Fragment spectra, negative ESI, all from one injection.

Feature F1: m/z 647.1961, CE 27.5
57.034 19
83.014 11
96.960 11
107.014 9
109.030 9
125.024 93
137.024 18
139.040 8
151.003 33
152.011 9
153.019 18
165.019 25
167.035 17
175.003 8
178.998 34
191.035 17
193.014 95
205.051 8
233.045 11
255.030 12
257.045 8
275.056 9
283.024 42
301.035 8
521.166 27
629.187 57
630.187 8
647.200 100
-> Ion C31H35O15-, likely [M-H]- of C31H36O15; structure open.
Peak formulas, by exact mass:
57.034: C3H5O-
83.014: C4H3O2-
109.030: C6H5O2-
125.024: C6H5O3-
137.024: C7H5O3-
139.040: C7H7O3-
153.019: C7H5O4-
165.019: C8H5O4-
167.035: C8H7O4-
191.035: C10H7O4-
193.014: C9H5O5-
205.051: C11H9O4-
257.045: C14H9O5-
275.056: C14H11O6-
301.035: C15H9O7-
521.166: C25H29O12-
629.187: C31H33O14-
647.200: precursor

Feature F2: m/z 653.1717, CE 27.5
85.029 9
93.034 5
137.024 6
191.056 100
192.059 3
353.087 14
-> Ion C29H33O17-, likely [M-H]- of C29H34O17; structure open.
Peak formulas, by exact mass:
85.029: C4H5O2-
93.034: C6H5O-
137.024: C7H5O3-
191.056: C7H11O6-
353.087: C16H17O9-

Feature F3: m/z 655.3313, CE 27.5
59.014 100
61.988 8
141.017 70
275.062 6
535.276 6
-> Unassigned.

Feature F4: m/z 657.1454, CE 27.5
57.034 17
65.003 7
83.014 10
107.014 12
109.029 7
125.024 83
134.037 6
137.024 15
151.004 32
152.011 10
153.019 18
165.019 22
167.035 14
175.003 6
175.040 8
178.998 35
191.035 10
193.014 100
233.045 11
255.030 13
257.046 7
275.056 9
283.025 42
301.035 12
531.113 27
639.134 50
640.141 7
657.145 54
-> Ion C31H29O16-, likely [M-H]- of C31H30O16; structure open.
Peak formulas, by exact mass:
57.034: C3H5O-
65.003: C4HO-
83.014: C4H3O2-
109.029: C6H5O2-
125.024: C6H5O3-
137.024: C7H5O3-
152.011: C7H4O4-•
153.019: C7H5O4-
165.019: C8H5O4-
167.035: C8H7O4-
175.040: C10H7O3-
191.035: C10H7O4-
193.014: C9H5O5-
257.046: C14H9O5-
275.056: C14H11O6-
301.035: C15H9O7-
531.113: C25H23O13-
639.134: C31H27O15-
657.145: precursor

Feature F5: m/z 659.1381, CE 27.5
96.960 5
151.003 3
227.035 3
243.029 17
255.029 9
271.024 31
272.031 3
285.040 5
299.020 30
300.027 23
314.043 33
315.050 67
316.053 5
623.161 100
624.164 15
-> [M+Cl]-, C28H32O16, c1cc(-c2oc3cc(O)cc(O)c3c(=O)c2OC2OC(COC3OC(C)C(O)C(O)C3O)C(O)C(O)C2O)cc(OC)c1O, isorhamnetin-3-O-rutinoside [level 2] Isomers are not excluded. Class: Phenylpropanoids and polyketides / Flavonoids. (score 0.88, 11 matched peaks).
Peak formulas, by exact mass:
285.040: C9H14ClO8-
623.161: C28H31O16-

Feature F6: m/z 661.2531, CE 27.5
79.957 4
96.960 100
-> Unknown.

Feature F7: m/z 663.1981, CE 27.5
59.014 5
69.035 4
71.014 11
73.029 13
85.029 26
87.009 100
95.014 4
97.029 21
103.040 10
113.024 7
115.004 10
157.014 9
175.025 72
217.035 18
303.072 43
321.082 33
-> Best ion formula, uncertain: C24H39O21-.
Peak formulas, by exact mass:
59.014: C2H3O2-
69.035: C4H5O-
71.014: C3H3O2-
73.029: C3H5O2-
85.029: C4H5O2-
87.009: C3H3O3-
95.014: C5H3O2-
97.029: C5H5O2-
103.040: C4H7O3-
113.024: C5H5O3-
115.004: C4H3O4-
157.014: C6H5O5-
175.025: C6H7O6-
217.035: C8H9O7-
303.072: C12H15O9-
321.082: C12H17O10-

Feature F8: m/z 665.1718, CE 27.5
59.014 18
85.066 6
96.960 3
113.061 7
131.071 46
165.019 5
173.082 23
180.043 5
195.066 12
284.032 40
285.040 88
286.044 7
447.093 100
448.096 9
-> The ion is C30H33O17-. Class: Flavonoids.
Peak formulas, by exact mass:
59.014: C2H3O2-
85.066: C5H9O-
113.061: C6H9O2-
131.071: C6H11O3-
165.019: C8H5O4-
173.082: C8H13O4-
195.066: C10H11O4-
284.032: C15H8O6-•
285.040: C15H9O6-
447.093: C21H19O11-

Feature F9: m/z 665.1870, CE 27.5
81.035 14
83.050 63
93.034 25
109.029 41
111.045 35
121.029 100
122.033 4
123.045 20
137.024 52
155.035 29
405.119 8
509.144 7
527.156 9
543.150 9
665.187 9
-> Ion C34H33O14-, likely [M-H]- of C34H34O14; structure open.
Peak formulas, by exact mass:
81.035: C5H5O-
83.050: C5H7O-
93.034: C6H5O-
109.029: C6H5O2-
111.045: C6H7O2-
121.029: C7H5O2-
123.045: C7H7O2-
137.024: C7H5O3-
155.035: C7H7O4-
405.119: C20H21O9-
509.144: C27H25O10-
527.156: C27H27O11-
543.150: C27H27O12-
665.187: precursor

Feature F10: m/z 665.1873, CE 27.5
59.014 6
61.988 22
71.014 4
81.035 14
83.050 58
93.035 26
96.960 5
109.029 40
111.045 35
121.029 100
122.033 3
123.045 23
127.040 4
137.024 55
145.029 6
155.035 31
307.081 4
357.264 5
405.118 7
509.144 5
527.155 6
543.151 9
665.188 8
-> The ion is C34H33O14-.
Peak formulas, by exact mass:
59.014: C2H3O2-
71.014: C3H3O2-
81.035: C5H5O-
83.050: C5H7O-
93.035: C6H5O-
109.029: C6H5O2-
111.045: C6H7O2-
121.029: C7H5O2-
123.045: C7H7O2-
137.024: C7H5O3-
145.029: C9H5O2-
155.035: C7H7O4-
405.118: C20H21O9-
527.155: C27H27O11-
543.151: C27H27O12-
665.188: precursor

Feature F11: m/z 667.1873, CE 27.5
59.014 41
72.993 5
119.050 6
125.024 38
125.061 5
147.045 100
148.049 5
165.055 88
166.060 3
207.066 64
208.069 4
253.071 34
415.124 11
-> The ion is C30H35O17-.
Peak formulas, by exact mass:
59.014: C2H3O2-
72.993: C2HO3-
119.050: C8H7O-
125.024: C6H5O3-
125.061: C7H9O2-
147.045: C9H7O2-
165.055: C9H9O3-
207.066: C11H11O4-
253.071: C12H13O6-
415.124: C18H23O11-

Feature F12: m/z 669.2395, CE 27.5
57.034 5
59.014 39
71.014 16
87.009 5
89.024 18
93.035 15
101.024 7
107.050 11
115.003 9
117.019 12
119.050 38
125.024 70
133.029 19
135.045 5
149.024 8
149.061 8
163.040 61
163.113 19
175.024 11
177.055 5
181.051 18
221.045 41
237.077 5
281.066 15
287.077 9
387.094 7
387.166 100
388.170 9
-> Ion C31H41O16-, likely [M-H]- of C31H42O16; structure open.
Peak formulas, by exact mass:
57.034: C3H5O-
59.014: C2H3O2-
71.014: C3H3O2-
87.009: C3H3O3-
89.024: C3H5O3-
93.035: C6H5O-
101.024: C4H5O3-
107.050: C7H7O-
115.003: C4H3O4-
117.019: C4H5O4-
119.050: C8H7O-
125.024: C6H5O3-
133.029: C8H5O2-
135.045: C8H7O2-
149.024: C8H5O3-
149.061: C9H9O2-
163.040: C9H7O3-
163.113: C11H15O-
175.024: C6H7O6-
177.055: C10H9O3-
181.051: C9H9O4-
221.045: C11H9O5-
237.077: C12H13O5-
281.066: C13H13O7-
287.077: C12H15O8-
387.094: C16H19O11-
387.166: C18H27O9-

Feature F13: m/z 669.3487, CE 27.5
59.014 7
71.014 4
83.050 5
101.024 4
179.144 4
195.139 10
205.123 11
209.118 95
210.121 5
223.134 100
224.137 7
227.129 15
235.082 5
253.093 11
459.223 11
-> Best ion formula, uncertain: C34H53O13-.
Peak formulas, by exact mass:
59.014: C2H3O2-
71.014: C3H3O2-
83.050: C5H7O-
195.139: C12H19O2-
205.123: C13H17O2-
209.118: C12H17O3-
223.134: C13H19O3-
227.129: C12H19O4-
235.082: C9H15O7-
253.093: C9H17O8-
459.223: C22H35O10-

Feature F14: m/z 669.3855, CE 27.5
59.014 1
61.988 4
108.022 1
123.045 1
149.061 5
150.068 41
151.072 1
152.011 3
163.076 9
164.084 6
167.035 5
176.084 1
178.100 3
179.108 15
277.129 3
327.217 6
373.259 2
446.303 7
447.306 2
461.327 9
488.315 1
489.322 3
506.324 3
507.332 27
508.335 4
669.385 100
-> The ion is C35H57O12-.
Peak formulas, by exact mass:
149.061: C9H9O2-
150.068: C9H10O2-•
163.076: C10H11O2-
164.084: C10H12O2-•
167.035: C8H7O4-
179.108: C11H15O2-
277.129: C12H21O7-
327.217: C18H31O5-
446.303: C27H42O5-•
461.327: C28H45O5-
489.322: C29H45O6-
507.332: C29H47O7-
669.385: precursor

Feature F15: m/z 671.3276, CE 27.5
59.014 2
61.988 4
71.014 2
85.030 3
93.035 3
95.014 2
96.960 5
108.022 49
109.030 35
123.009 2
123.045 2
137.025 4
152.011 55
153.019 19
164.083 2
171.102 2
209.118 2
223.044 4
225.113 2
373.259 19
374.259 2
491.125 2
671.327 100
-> Unknown.

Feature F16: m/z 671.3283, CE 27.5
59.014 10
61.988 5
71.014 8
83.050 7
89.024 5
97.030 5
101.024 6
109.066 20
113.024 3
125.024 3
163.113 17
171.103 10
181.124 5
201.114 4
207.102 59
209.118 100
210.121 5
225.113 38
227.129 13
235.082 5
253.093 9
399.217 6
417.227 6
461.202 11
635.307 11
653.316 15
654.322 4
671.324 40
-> Ion C33H51O14-, likely [M-H]- of C33H52O14; structure open.
Peak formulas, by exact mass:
59.014: C2H3O2-
71.014: C3H3O2-
83.050: C5H7O-
89.024: C3H5O3-
97.030: C5H5O2-
101.024: C4H5O3-
109.066: C7H9O-
163.113: C11H15O-
171.103: C9H15O3-
181.124: C11H17O2-
201.114: C10H17O4-
207.102: C12H15O3-
209.118: C12H17O3-
225.113: C12H17O4-
227.129: C12H19O4-
235.082: C9H15O7-
253.093: C9H17O8-
399.217: C24H31O5-
417.227: C24H33O6-
461.202: C21H33O11-
635.307: C33H47O12-
653.316: C33H49O13-
671.324: precursor

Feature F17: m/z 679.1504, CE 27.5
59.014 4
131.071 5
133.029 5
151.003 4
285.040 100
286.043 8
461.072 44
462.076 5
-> Ion C30H31O18-, likely [M-H]- of C30H32O18; structure open.
Peak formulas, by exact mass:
131.071: C6H11O3-
133.029: C8H5O2-
285.040: C15H9O6-
461.072: C21H17O12-

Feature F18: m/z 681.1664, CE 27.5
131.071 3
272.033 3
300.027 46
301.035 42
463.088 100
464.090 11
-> The ion is C30H33O18-. Class: Flavonoids.
Peak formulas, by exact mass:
300.027: C15H8O7-•
301.035: C15H9O7-
463.088: C21H19O12-

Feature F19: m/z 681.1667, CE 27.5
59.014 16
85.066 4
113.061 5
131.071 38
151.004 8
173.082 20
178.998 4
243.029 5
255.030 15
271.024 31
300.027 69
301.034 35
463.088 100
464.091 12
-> The ion is C30H33O18-. Class: Flavonoids.
Peak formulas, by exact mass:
59.014: C2H3O2-
85.066: C5H9O-
113.061: C6H9O2-
131.071: C6H11O3-
173.082: C8H13O4-
300.027: C15H8O7-•
463.088: C21H19O12-

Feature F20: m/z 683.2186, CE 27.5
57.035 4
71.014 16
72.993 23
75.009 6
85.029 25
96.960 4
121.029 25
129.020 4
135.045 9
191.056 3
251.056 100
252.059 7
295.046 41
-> Best ion formula, uncertain: C31H39O17-.
Peak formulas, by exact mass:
71.014: C3H3O2-
72.993: C2HO3-
75.009: C2H3O3-
85.029: C4H5O2-
121.029: C7H5O2-
135.045: C8H7O2-
251.056: C12H11O6-
295.046: C13H11O8-

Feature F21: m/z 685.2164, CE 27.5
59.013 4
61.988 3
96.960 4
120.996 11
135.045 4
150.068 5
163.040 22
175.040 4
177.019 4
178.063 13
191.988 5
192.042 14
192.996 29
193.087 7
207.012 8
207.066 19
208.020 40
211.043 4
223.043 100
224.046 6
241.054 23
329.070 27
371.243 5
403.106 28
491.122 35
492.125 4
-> No annotation.

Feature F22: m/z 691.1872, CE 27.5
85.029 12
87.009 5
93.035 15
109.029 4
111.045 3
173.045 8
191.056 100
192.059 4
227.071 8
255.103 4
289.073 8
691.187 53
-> Ion C32H35O17-, likely [M-H]- of C32H36O17; structure open.
Peak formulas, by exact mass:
85.029: C4H5O2-
87.009: C3H3O3-
93.035: C6H5O-
109.029: C6H5O2-
173.045: C7H9O5-
191.056: C7H11O6-
227.071: C14H11O3-
289.073: C15H13O6-
691.187: precursor

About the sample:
Source given for the study: Salix chienii
Instrument: Q Exactive
Data set: Reference metabolome of Salix chienii, several tissues, redundant spectra removed
